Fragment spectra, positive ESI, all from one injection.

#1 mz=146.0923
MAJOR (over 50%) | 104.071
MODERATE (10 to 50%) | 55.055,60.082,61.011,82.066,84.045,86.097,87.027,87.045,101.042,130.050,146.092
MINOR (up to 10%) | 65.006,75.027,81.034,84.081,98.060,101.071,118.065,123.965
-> Composition C5H12N3O2+; not identified further. Likely class: Carboxylic acids and derivatives. Estimated probability 1.00. Retention 1.7 min.
Assigned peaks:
  m/z 55.055 C4H7+
  m/z 60.082 C3H10N+
  m/z 84.045 C4H6NO+
  m/z 87.045 C4H7O2+
  m/z 101.071 C4H9N2O+
  m/z 104.071 C4H10NO2+
  m/z 146.092 C5H12N3O2+ (precursor)

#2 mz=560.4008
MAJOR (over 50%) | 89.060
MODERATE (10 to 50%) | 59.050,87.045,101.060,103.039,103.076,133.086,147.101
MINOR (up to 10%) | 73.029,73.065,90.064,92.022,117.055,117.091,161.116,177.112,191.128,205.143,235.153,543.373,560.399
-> C26H58NO11+; most likely C26H54O11 as [M+NH4]+. No structure assigned. Likely class: Organooxygen compounds. Estimated probability 0.94. Retention 1.7 min.
Assigned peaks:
  m/z 59.050 C3H7O+
  m/z 73.029 C3H5O2+
  m/z 73.065 C4H9O+
  m/z 87.045 C4H7O2+
  m/z 89.060 C4H9O2+
  m/z 101.060 C5H9O2+
  m/z 103.039 C4H7O3+
  m/z 103.076 C5H11O2+
  m/z 117.055 C5H9O3+
  m/z 117.091 C6H13O2+
  m/z 133.086 C6H13O3+
  m/z 147.101 C7H15O3+
  m/z 177.112 C8H17O4+
  m/z 191.128 C9H19O4+
  m/z 205.143 C10H21O4+
  m/z 543.373 C26H55O11+
  m/z 560.399 C26H58NO11+ (precursor)

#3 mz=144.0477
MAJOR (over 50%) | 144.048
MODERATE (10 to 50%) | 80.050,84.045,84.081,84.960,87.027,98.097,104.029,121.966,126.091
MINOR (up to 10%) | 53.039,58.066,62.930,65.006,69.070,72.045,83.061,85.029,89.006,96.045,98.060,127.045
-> Composition C6H10NOS+; not identified further. Estimated probability 0.95. Retention 1.7 min.
Ranked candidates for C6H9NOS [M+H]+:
  0.38 5-methylsulfinylpent-4-enenitrile, C[S+]([O-])C=CCCC#N
  0.62 something else
Assigned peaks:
  m/z 53.039 C4H5+
  m/z 58.066 C3H8N+
  m/z 65.006 CH5OS+
  m/z 69.070 C5H9+
  m/z 72.045 C3H6NO+
  m/z 80.050 C5H6N+
  m/z 84.045 C4H6NO+
  m/z 84.081 C5H10N+
  m/z 87.027 C4H7S+
  m/z 89.006 C3H5OS+
  m/z 96.045 C5H6NO+
  m/z 98.060 C5H8NO+
  m/z 144.048 C6H10NOS+ (precursor)

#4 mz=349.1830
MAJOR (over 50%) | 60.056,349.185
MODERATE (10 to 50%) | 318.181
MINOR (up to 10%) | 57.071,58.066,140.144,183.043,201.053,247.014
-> [M+Na]+ of C14H30O8: heptaethylene glycol, OCCOCCOCCOCCOCCOCCOCCO. Likely class: Organooxygen compounds. This ion alone may not settle the call. Estimated probability 0.92. Retention 1.8 min.
Assigned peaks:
  m/z 57.071 C4H9+
  m/z 349.185 C14H30NaO8+ (precursor)

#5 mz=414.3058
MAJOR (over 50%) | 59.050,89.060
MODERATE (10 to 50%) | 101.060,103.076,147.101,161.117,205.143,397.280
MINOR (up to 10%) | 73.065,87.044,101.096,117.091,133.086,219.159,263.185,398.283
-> C19H44NO8+; most likely C19H40O8 as [M+NH4]+. No structure assigned. Likely class: Organooxygen compounds. Estimated probability 0.94. Retention 1.9 min.
Ranked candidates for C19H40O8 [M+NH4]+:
  0.08 CC(CO)OCC(C)OCC(C)OCC(C)OCC(C)OCCOCCO (in silico)
  0.03 CC(O)COC(C)COC(C)COC(C)COC(C)COCCOCCO (in silico)
  0.89 something else
Assigned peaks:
  m/z 59.050 C3H7O+
  m/z 73.065 C4H9O+
  m/z 87.044 C4H7O2+
  m/z 89.060 C4H9O2+
  m/z 101.060 C5H9O2+
  m/z 101.096 C6H13O+
  m/z 103.076 C5H11O2+
  m/z 117.091 C6H13O2+
  m/z 133.086 C6H13O3+
  m/z 147.101 C7H15O3+
  m/z 161.117 C8H17O3+
  m/z 205.143 C10H21O4+
  m/z 219.159 C11H23O4+
  m/z 397.280 C19H41O8+

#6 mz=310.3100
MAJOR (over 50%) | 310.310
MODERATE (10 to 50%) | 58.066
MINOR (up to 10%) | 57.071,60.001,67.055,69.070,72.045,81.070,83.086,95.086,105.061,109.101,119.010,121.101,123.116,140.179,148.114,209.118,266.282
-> Composition C20H40NO+; not identified further. Estimated probability 0.96. Retention 3.4 min.
Assigned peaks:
  m/z 57.071 C4H9+
  m/z 58.066 C3H8N+
  m/z 67.055 C5H7+
  m/z 69.070 C5H9+
  m/z 72.045 C3H6NO+
  m/z 81.070 C6H9+
  m/z 83.086 C6H11+
  m/z 95.086 C7H11+
  m/z 109.101 C8H13+
  m/z 121.101 C9H13+
  m/z 123.116 C9H15+
  m/z 310.310 C20H40NO+ (precursor)

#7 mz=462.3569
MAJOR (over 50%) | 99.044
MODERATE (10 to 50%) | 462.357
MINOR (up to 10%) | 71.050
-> Best ion formula, uncertain: C28H48NO4+. Estimated probability 0.86. Retention 3.4 min.
Assigned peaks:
  m/z 71.050 C4H7O+
  m/z 99.044 C5H7O2+
  m/z 462.357 C28H48NO4+ (precursor)

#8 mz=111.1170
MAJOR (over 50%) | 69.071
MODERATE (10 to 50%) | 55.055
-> Composition C8H15+; not identified further. Estimated probability 1.00. Retention 3.6 min.
Assigned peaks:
  m/z 55.055 C4H7+
  m/z 69.071 C5H9+

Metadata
Organism or sample type: Homo sapiens
MS platform: Q-Exactive MS
Study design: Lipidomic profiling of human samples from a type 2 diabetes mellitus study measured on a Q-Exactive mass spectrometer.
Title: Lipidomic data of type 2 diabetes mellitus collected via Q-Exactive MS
